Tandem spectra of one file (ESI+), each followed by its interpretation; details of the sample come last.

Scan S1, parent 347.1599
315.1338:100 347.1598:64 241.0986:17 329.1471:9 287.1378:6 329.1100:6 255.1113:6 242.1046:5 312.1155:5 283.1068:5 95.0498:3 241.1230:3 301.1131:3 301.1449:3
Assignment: C18H23N2O5+; most likely C18H22N2O5 as [M+H]+. No structure assigned. Elutes at 3.8 min.
Assigned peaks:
347.1598 C18H23N2O5+ (precursor)
315.1338 C17H19N2O4+ (CH4O lost)
241.0986 C14H13N2O2+ (C4H10O3 lost)

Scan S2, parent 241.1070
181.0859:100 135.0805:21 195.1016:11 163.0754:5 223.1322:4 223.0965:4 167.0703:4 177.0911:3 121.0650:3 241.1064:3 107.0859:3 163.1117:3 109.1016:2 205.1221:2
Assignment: C12H17O5+; most likely C12H16O5 as [M+H]+. No structure assigned. Elutes at 4.7 min.
Assigned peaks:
241.1064 C12H17O5+ (precursor)
195.1016 C11H15O3+ (CH2O2 lost)
181.0859 C10H13O3+ (C2H4O2 lost)
163.0754 C10H11O2+ (C2H6O3 lost)
135.0805 C9H11O+ (C3H6O4 lost)

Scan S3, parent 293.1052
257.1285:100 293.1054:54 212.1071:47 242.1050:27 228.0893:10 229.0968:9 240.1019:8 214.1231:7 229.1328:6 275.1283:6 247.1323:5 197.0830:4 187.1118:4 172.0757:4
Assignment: C15H18ClN2O2+; most likely C15H17ClN2O2 as [M+H]+. No structure assigned. Elutes at 6.0 min.
Assigned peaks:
293.1054 C15H18ClN2O2+ (precursor)
257.1285 C15H17N2O2+ (HCl lost)
214.1231 C14H16NO+ (CH2ClNO lost)
212.1071 C14H14NO+ (CH4ClNO lost)
187.1118 C13H15O+ (C2H3ClN2O lost)

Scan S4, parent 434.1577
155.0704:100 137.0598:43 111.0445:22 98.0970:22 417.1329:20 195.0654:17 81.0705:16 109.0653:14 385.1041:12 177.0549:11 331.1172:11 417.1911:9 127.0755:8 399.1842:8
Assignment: Composition C19H29ClNO8+; not identified further. Elutes at 7.0 min.
Assigned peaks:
417.1329 C19H26ClO8+ (NH3 lost)
331.1172 C12H24ClO8+ (C7H5N lost)
195.0654 C10H11O4+
177.0549 C10H9O3+
155.0704 C8H11O3+
137.0598 C8H9O2+
127.0755 C7H11O2+
111.0445 C6H7O2+
109.0653 C7H9O+
81.0705 C6H9+

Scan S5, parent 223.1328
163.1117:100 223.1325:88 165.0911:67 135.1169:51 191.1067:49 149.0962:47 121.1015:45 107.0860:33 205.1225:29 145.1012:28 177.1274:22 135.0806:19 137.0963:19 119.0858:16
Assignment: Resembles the [M+H]+ spectrum of Eremofortin B (CC(C)=C1CC2(C)C(=CC1=O)C1OC1C(O)C2C, m/z 249.1485); the precursor differs by -C2H2. So [M+H]+ of C13H18O3. The scaffold is a hypothesis. Elutes at 8.0 min.
Assigned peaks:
223.1325 C13H19O3+ (precursor)
205.1225 C13H17O2+ (H2O lost)
191.1067 C12H15O2+ (CH4O lost)
177.1274 C12H17O+ (CH2O2 lost)
165.0911 C10H13O2+ (C3H6O lost)
163.1117 C11H15O+ (C2H4O2 lost)
149.0962 C10H13O+ (C3H6O2 lost)
137.0963 C9H13O+ (C4H6O2 lost)
135.1169 C10H15+ (C3H4O3 lost)
135.0806 C9H11O+ (C4H8O2 lost)
121.1015 C9H13+ (C4H6O3 lost)
119.0858 C9H11+ (C4H8O3 lost)
107.0860 C8H11+ (C5H8O3 lost)

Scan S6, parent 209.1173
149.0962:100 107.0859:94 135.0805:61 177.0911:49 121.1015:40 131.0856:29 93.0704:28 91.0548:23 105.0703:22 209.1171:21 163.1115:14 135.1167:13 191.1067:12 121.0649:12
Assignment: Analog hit: Methyl jasmonate | CCC=CCC1C(=O)CCC1CC(=O)OC | [M+H]+ | delta -16.0313 | -CH4. Formula C12H16O3, [M+H]+. The formula is firmer than the structure. Elutes at 8.2 min.
Assigned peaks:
209.1171 C12H17O3+ (precursor)
191.1067 C12H15O2+ (H2O lost)
177.0911 C11H13O2+ (CH4O lost)
149.0962 C10H13O+ (C2H4O2 lost)
135.0805 C9H11O+ (C3H6O2 lost)
131.0856 C10H11+ (C2H6O3 lost)
121.1015 C9H13+ (C3H4O3 lost)
107.0859 C8H11+ (C4H6O3 lost)
105.0703 C8H9+ (C4H8O3 lost)
93.0704 C7H9+ (C5H8O3 lost)
91.0548 C7H7+ (C5H10O3 lost)

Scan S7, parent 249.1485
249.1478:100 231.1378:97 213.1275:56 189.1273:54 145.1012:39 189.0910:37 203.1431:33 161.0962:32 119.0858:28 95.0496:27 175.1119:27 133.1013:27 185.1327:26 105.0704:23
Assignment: [M+H]+ of C15H20O3. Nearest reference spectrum parthenolide, C=C1C(=O)OC2C1CCC(C)=CCCC1(C)OC21; the fit is partial, so an isomer is as likely. The isomer Damsin (C=C1C(=O)OC2C1CCC(C)C1CCC(=O)C12C) fits about as well. (Prenol lipids). Elutes at 8.2 min.
Assigned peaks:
249.1478 C15H21O3+ (precursor)
231.1378 C15H19O2+ (H2O lost)
213.1275 C15H17O+ (2 H2O lost)
203.1431 C14H19O+ (CH2O2 lost)
189.1273 C13H17O+ (C2H4O2 lost)
189.0910 C12H13O2+ (C3H8O lost)
185.1327 C14H17+ (CH2O2 + H2O lost)
175.1119 C12H15O+ (C3H6O2 lost)
161.0962 C11H13O+ (C4H8O2 lost)
119.0858 C9H11+ (C6H10O3 lost)
105.0704 C8H9+ (C7H12O3 lost)

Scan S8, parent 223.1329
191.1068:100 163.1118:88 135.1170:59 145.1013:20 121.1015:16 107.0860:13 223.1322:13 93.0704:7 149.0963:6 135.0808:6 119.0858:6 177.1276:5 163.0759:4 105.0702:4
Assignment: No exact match. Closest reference: a known compound, CCC1CC2C(=O)CCC2C(C(=O)N=C(C(=O)O)C(C)CC)C1 ([M+H]+ 322.2013), shifted by -99.0684 (-C5H9NO). Formula C13H18O3, [M+H]+. Likely change: a valine-size residue removed. The link is tentative. Elutes at 8.4 min.
Assigned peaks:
223.1322 C13H19O3+ (precursor)
191.1068 C12H15O2+ (CH4O lost)
177.1276 C12H17O+ (CH2O2 lost)
163.1118 C11H15O+ (C2H4O2 lost)
135.1170 C10H15+ (C3H4O3 lost)
135.0808 C9H11O+ (C4H8O2 lost)
121.1015 C9H13+ (C4H6O3 lost)
119.0858 C9H11+ (C4H8O3 lost)
107.0860 C8H11+ (C5H8O3 lost)
105.0702 C8H9+ (C5H10O3 lost)
93.0704 C7H9+ (C6H10O3 lost)

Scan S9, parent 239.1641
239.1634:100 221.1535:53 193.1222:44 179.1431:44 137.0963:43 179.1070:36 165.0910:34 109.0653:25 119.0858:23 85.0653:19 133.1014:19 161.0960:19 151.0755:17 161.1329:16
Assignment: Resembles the [M+H-H2O]+ spectrum of 5-hydroxyculmorin (CC1(C)C(O)CCC2(C)C3C(O)CC2(C)C(O)C31, m/z 237.1849); the precursor differs by +O -CH2. Ion formula C14H23O3+. The link is tentative. Elutes at 9.0 min.
Assigned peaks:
239.1634 C14H23O3+ (precursor)
221.1535 C14H21O2+ (H2O lost)
179.1431 C12H19O+ (C2H4O2 lost)
179.1070 C11H15O2+ (C3H8O lost)
165.0910 C10H13O2+ (C4H10O lost)
161.1329 C12H17+ (C2H6O3 lost)
161.0960 C11H13O+ (C3H10O2 lost)
151.0755 C9H11O2+ (C5H12O lost)
137.0963 C9H13O+ (C5H10O2 lost)
119.0858 C9H11+ (C5H12O3 lost)
109.0653 C7H9O+ (C7H14O2 lost)
85.0653 C5H9O+ (C9H14O2 lost)

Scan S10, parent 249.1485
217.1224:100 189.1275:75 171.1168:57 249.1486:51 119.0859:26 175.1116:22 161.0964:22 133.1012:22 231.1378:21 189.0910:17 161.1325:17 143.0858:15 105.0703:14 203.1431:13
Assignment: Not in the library, but it fragments like a known compound (CC1C(=O)OC2C1CCC1(C)C(=O)C(=O)C(O)C(C)C21) offset by -31.9898 = -O2. Likely C15H20O3, observed as [M+H]+. Suggests two oxygens fewer. The formula is firmer than the structure. Elutes at 9.2 min.
Assigned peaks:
249.1486 C15H21O3+ (precursor)
231.1378 C15H19O2+ (H2O lost)
217.1224 C14H17O2+ (CH4O lost)
203.1431 C14H19O+ (CH2O2 lost)
189.1275 C13H17O+ (C2H4O2 lost)
189.0910 C12H13O2+ (C3H8O lost)
175.1116 C12H15O+ (C3H6O2 lost)
171.1168 C13H15+ (C2H6O3 lost)
161.1325 C12H17+ (C3H4O3 lost)
161.0964 C11H13O+ (C4H8O2 lost)
143.0858 C11H11+ (C4H10O3 lost)
119.0859 C9H11+ (C6H10O3 lost)
105.0703 C8H9+ (C7H12O3 lost)

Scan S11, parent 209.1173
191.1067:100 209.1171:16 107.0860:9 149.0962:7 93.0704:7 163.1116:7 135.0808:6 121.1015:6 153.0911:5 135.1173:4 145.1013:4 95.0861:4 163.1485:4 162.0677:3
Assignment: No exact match. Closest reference: Loliolide, CC1(C)CC(O)CC2(C)OC(=O)C=C12 ([M+H]+ 197.1172), shifted by +12.0000 (+C). Likely C12H16O3, observed as [M+H]+. The scaffold is a hypothesis. Elutes at 9.6 min.
Assigned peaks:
209.1171 C12H17O3+ (precursor)
191.1067 C12H15O2+ (H2O lost)
163.1116 C11H15O+ (CH2O2 lost)
149.0962 C10H13O+ (C2H4O2 lost)
135.1173 C10H15+ (C2H2O3 lost)
135.0808 C9H11O+ (C3H6O2 lost)
121.1015 C9H13+ (C3H4O3 lost)
107.0860 C8H11+ (C4H6O3 lost)
95.0861 C7H11+ (C5H6O3 lost)
93.0704 C7H9+ (C5H8O3 lost)

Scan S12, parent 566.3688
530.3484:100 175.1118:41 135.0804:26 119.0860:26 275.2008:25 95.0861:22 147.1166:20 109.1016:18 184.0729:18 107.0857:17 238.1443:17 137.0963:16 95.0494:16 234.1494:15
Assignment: Composition C31H52NO8+; not identified further. Elutes at 9.6 min.
Assigned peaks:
530.3484 C31H48NO6+ (2 H2O lost)
275.2008 C18H27O2+
238.1443 C13H20NO3+
234.1494 C14H20NO2+
184.0729 C9H12O4+•
175.1118 C12H15O+
147.1166 C11H15+
137.0963 C9H13O+
135.0804 C9H11O+
119.0860 C9H11+
109.1016 C8H13+
107.0857 C8H11+
95.0861 C7H11+
95.0494 C6H7O+

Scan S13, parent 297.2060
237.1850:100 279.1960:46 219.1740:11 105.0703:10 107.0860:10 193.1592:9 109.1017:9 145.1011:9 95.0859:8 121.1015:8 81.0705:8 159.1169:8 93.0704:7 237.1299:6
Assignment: Composition C17H29O4+; not identified further. Elutes at 9.7 min.
Assigned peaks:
279.1960 C17H27O3+ (H2O lost)
237.1850 C15H25O2+ (C2H4O2 lost)
193.1592 C13H21O+ (C4H8O3 lost)
159.1169 C12H15+ (C5H14O4 lost)
121.1015 C9H13+ (C8H16O4 lost)
109.1017 C8H13+ (C9H16O4 lost)
107.0860 C8H11+ (C9H18O4 lost)
105.0703 C8H9+ (C9H20O4 lost)
95.0859 C7H11+
93.0704 C7H9+
81.0705 C6H9+

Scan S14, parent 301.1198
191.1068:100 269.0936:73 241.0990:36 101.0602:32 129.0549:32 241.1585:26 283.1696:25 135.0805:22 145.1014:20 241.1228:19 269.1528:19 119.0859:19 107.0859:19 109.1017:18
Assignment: Composition C16H22KO3+; not identified further. Another ion of the same compound would help confirm this. Elutes at 10.0 min.
Assigned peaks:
241.0990 C14H18KO+ (C2H4O2 lost)
191.1068 C12H15O2+ (C4H7KO lost)
135.0805 C9H11O+ (C7H11KO2 lost)
129.0549 C6H9O3+ (C10H13K lost)
119.0859 C9H11+ (C7H11KO3 lost)
109.1017 C8H13+ (C8H9KO3 lost)
107.0859 C8H11+ (C8H11KO3 lost)
101.0602 C5H9O2+

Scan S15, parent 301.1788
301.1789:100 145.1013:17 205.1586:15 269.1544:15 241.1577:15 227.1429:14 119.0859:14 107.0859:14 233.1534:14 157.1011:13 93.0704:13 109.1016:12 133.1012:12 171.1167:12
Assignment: C17H26NaO3+; most likely C17H26O3 as [M+Na]+. No structure assigned. Elutes at 10.3 min.
Assigned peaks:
301.1789 C17H26NaO3+ (precursor)
241.1577 C15H22NaO+ (C2H4O2 lost)
233.1534 C15H21O2+ (C2H5NaO lost)
227.1429 C16H19O+ (CH7NaO2 lost)
205.1586 C14H21O+ (C3H5NaO2 lost)
171.1167 C13H15+ (C4H11NaO3 lost)
119.0859 C9H11+ (C8H15NaO3 lost)
109.1016 C8H13+ (C9H13NaO3 lost)
107.0859 C8H11+ (C9H15NaO3 lost)
93.0704 C7H9+

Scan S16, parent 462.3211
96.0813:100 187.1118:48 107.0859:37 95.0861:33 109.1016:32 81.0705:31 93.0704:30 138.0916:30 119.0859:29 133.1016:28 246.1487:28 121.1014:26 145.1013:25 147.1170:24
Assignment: Composition C27H44NO5+; not identified further. Elutes at 10.4 min.
Assigned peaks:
246.1487 C15H20NO2+
187.1118 C13H15O+
147.1170 C11H15+
138.0916 C8H12NO+
121.1014 C9H13+
119.0859 C9H11+
109.1016 C8H13+
107.0859 C8H11+
96.0813 C6H10N+
95.0861 C7H11+
93.0704 C7H9+
81.0705 C6H9+

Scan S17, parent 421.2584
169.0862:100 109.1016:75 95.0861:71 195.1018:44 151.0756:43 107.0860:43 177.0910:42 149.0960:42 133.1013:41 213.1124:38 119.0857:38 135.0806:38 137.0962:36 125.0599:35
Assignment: Level 3: related to the [M+H]+ ion of 5-[2-(furan-3-yl)ethyl]-8-hydroxy-5,6,8a-trimethyl-3,4,4a,6,7,8-hexahydronaphthalene-1-carboxylic acid, CC1CC(O)C2(C)C(C(=O)O)=CCCC2C1(C)CCc1ccoc1, with +C4H8O2 (+88.0524 Da). Likely C24H36O6, observed as [M+H]+. The scaffold is a hypothesis. Elutes at 10.5 min.
Assigned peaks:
213.1124 C11H17O4+
195.1018 C11H15O3+
169.0862 C9H13O3+
151.0756 C9H11O2+
149.0960 C10H13O+
135.0806 C9H11O+
125.0599 C7H9O2+
119.0857 C9H11+
109.1016 C8H13+
107.0860 C8H11+
95.0861 C7H11+

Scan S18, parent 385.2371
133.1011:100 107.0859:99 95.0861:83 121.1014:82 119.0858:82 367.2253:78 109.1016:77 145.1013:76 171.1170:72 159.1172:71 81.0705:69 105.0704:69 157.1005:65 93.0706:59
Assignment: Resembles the [M+H-H2O]+ spectrum of Iloprost (CC#CCC(C)C(O)C=CC1C(O)CC2CC(=CCCCC(=O)O)CC21, m/z 343.2268); the precursor differs by +C2H2O. That gives C24H33O4+. Treat the relationship as a lead only. Elutes at 10.5 min.
Assigned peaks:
171.1170 C13H15+
159.1172 C12H15+
121.1014 C9H13+
119.0858 C9H11+
109.1016 C8H13+
107.0859 C8H11+
105.0704 C8H9+
95.0861 C7H11+
93.0706 C7H9+
81.0705 C6H9+

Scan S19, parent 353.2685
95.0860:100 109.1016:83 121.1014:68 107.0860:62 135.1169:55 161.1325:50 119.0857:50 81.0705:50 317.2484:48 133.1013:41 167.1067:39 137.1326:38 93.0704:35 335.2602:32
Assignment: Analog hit: 13,14-dihydro-15-keto Prostaglandin D1 | CCCCCC(=O)CCC1C(=O)CC(O)C1CCCCCCC(=O)O | [M+H-H2O]+ | delta +16.0313 | +CH4. That gives C21H37O4+. Treat the relationship as a lead only. Elutes at 10.7 min.
Assigned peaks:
317.2484 C21H33O2+ (2 H2O lost)
161.1325 C12H17+ (C9H20O4 lost)
137.1326 C10H17+
135.1169 C10H15+
121.1014 C9H13+
119.0857 C9H11+
109.1016 C8H13+
107.0860 C8H11+
95.0860 C7H11+
93.0704 C7H9+
81.0705 C6H9+

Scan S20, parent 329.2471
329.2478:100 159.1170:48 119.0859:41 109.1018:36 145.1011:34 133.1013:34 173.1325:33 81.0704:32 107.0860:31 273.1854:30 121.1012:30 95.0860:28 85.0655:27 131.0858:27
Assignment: Composition C22H33O2+; not identified further. Elutes at 10.9 min.
Assigned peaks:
329.2478 C22H33O2+ (precursor)
273.1854 C18H25O2+ (C4H8 lost)
173.1325 C13H17+ (C9H16O2 lost)
159.1170 C12H15+ (C10H18O2 lost)
131.0858 C10H11+ (C12H22O2 lost)
121.1012 C9H13+
119.0859 C9H11+
109.1018 C8H13+
107.0860 C8H11+
95.0860 C7H11+
85.0655 C5H9O+
81.0704 C6H9+

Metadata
Source given for the study: environmental samples
Mass spectrometer: Q Exactive
Preparation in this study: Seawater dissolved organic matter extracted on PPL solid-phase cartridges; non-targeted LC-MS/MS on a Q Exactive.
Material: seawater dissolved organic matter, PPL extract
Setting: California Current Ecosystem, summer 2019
Extract: PPL solid-phase extraction
Study: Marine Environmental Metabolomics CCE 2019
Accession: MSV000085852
